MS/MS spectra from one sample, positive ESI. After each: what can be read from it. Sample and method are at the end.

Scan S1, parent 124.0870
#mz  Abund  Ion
82.065  1  C5H8N+ (loss of CH2N2)
83.061  6  C4H7N2+ (loss of C2H3N)
84.045  5
84.056  1  C3H6N3+ (loss of C3H4)
107.060  2  C6H7N2+ (loss of NH3)
124.087  100  C6H10N3+ precursor
Annotation: Ion formula C6H10N3+; adduct and structure open. RT = 345 s

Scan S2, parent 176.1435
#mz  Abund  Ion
107.967  3
119.141  3
134.097  14  C9H12N+ (loss of C3H6)
176.143  100  C12H18N+ precursor
Annotation: Ion formula C12H18N+; adduct and structure open. RT = 824 s

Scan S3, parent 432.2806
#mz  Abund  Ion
50.019  5
61.000  5
61.035  5
89.060  100  C4H9O2+
133.086  48  C6H13O3+
177.112  15  C8H17O4+
204.206  6
266.775  7
372.673  6
415.253  7  C18H39O10+ (loss of NH3)
420.869  6
Annotation: Nonaethylene glycol, OCCOCCOCCOCCOCCOCCOCCOCCOCCO or a close isomer (C18H38O10, [M+NH4]+). Class: Organooxygen compounds. RT = 595 s.
Possible structures for C18H38O10 [M+NH4]+ (probability): Nonaethylene glycol, OCCOCCOCCOCCOCCOCCOCCOCCOCCO, p=0.43 | not listed, p=0.57

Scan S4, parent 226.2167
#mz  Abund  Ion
57.070  5  C4H9+
67.055  4  C5H7+
69.070  4  C5H9+
81.070  6  C6H9+
83.086  18  C6H11+
86.060  11  C4H8NO+
93.070  5  C7H9+
95.086  7  C7H11+
97.065  5  C6H9O+
97.101  7  C7H13+
100.076  24  C5H10NO+
107.086  6  C8H11+
114.956  5
161.970  6
163.148  5  C12H19+ (loss of C2H9NO)
180.175  28  C12H22N+ (loss of C2H6O)
220.907  5
226.217  100  C14H28NO+ precursor
Annotation: Ion formula C14H28NO+; adduct and structure open. RT = 613 s

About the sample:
Acquired on: Q Exactive
Sample: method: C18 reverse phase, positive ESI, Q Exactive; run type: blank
Data set: ABX 3D Mouse Plates 17-21
